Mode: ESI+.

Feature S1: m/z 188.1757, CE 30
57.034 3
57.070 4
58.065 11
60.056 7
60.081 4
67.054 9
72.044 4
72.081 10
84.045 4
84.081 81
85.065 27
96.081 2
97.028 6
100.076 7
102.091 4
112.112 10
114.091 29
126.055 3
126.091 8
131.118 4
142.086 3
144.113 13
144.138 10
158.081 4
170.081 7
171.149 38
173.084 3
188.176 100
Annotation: C9H22N3O+; most likely C9H21N3O as [M+H]+. No structure assigned. (p = 0.95).
Structure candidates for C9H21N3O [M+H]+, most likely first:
  N8-Acetylspermidine, CC(=O)NCCCCNCCCN (0.14)
  none of these (0.86)
Peak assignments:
  188.176 precursor
  171.149 C9H19N2O+ loss of NH3
  144.138 C8H18NO+ loss of CH4N2
  144.113 C6H14N3O+ loss of C3H8
  131.118 C6H15N2O+ loss of C3H7N
  114.091 C6H12NO+ loss of C3H10N2
  112.112 C7H14N+ loss of C2H8N2O
  102.091 C5H12NO+ loss of C4H10N2
  100.076 C5H10NO+ loss of C4H12N2
  85.065 C5H9O+ loss of C4H13N3
  84.081 C5H10N+ loss of C4H12N2O
  84.045 C4H6NO+ loss of C5H16N2
  72.081 C4H10N+ loss of C5H12N2O
  72.044 C3H6NO+ loss of C6H16N2
  67.054 C5H7+ loss of C4H15N3O
  60.081 C3H10N+ loss of C6H12N2O
  58.065 C3H8N+ loss of C6H14N2O
  57.070 C4H9+ loss of C5H13N3O

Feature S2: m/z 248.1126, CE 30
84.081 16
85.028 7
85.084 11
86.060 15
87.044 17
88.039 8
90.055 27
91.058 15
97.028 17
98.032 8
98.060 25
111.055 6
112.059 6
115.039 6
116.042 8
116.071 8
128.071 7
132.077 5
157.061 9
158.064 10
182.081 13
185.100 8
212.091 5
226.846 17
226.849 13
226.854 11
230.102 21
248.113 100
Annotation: Composition C10H18NO6+; not identified further. (p = 0.97).
Peak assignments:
  248.113 precursor
  230.102 C10H16NO5+ loss of H2O
  212.091 C10H14NO4+ loss of 2 H2O
  182.081 C9H12NO3+ loss of CH6O3
  128.071 C6H10NO2+ loss of C4H8O4
  116.071 C5H10NO2+ loss of C5H8O4
  115.039 C5H7O3+ loss of C5H11NO3
  98.060 C5H8NO+ loss of C5H10O5
  97.028 C5H5O2+ loss of C5H13NO4
  90.055 C3H8NO2+ loss of C7H10O4
  88.039 C3H6NO2+ loss of C7H12O4
  87.044 C4H7O2+ loss of C6H11NO4
  86.060 C4H8NO+ loss of C6H10O5
  85.028 C4H5O2+ loss of C6H13NO4
  84.081 C5H10N+ loss of C5H8O6

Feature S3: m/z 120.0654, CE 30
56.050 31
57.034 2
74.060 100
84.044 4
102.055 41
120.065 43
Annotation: C4H10NO3+; most likely C4H9NO3 as [M+H]+. No structure assigned. Likely class: Carboxylic acids and derivatives. (p = 1.00).
Structure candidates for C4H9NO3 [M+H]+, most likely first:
  threonine, CC(O)C(N)C(=O)O (0.16)
  none of these (0.84)
Peak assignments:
  120.065 precursor
  102.055 C4H8NO2+ loss of H2O
  84.044 C4H6NO+ loss of 2 H2O
  74.060 C3H8NO+ loss of CH2O2
  56.050 C3H6N+ loss of CH2O2 + H2O

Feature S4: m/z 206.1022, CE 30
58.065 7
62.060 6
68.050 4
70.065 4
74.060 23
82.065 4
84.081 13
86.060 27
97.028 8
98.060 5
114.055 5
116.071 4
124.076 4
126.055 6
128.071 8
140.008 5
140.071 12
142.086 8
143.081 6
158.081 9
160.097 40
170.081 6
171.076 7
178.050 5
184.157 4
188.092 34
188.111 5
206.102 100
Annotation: Composition C8H16NO5+; not identified further. (p = 0.99).
Peak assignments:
  206.102 precursor
  188.092 C8H14NO4+ loss of H2O
  170.081 C8H12NO3+ loss of 2 H2O
  160.097 C7H14NO3+ loss of CH2O2
  158.081 C7H12NO3+ loss of CH4O2
  142.086 C7H12NO2+ loss of CH2O2 + H2O
  140.071 C7H10NO2+ loss of CH6O3
  128.071 C6H10NO2+ loss of C2H6O3
  126.055 C6H8NO2+ loss of C2H8O3
  124.076 C7H10NO+ loss of CH6O4
  116.071 C5H10NO2+ loss of C3H6O3
  114.055 C5H8NO2+ loss of C3H8O3
  98.060 C5H8NO+ loss of C3H8O4
  97.028 C5H5O2+ loss of C3H11NO3
  86.060 C4H8NO+ loss of C4H8O4
  84.081 C5H10N+ loss of C3H6O5
  82.065 C5H8N+ loss of C3H8O5
  74.060 C3H8NO+ loss of C5H8O4
  70.065 C4H8N+ loss of C4H8O5
  68.050 C4H6N+ loss of C4H10O5
  62.060 C2H8NO+ loss of C6H8O4
  58.065 C3H8N+ loss of C5H8O5

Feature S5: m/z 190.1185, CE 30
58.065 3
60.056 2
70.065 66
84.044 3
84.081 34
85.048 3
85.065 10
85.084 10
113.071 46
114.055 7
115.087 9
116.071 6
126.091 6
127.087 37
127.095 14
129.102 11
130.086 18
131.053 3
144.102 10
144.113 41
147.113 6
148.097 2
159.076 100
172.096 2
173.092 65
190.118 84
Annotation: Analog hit: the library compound | CCCCCC(C)NC(CCCNC(N)=O)C(=O)O | [M+H]+ | delta -84.0939 | -C6H12. (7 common, 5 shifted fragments) Likely C7H15N3O3, observed as [M+H]+. The formula is firmer than the structure.
Peak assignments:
  190.118 precursor
  173.092 C7H13N2O3+ loss of NH3
  159.076 C6H11N2O3+ loss of CH5N
  147.113 C6H15N2O2+ loss of HNCO
  130.086 C6H12NO2+ loss of CH4N2O
  129.102 C6H13N2O+ loss of CH3NO2
  127.087 C6H11N2O+ loss of CH5NO2
  116.071 C5H10NO2+ loss of C2H6N2O
  115.087 C5H11N2O+ loss of C2H5NO2
  114.055 C5H8NO2+ loss of C2H8N2O
  113.071 C5H9N2O+ loss of C2H7NO2
  70.065 C4H8N+ loss of C3H8N2O3
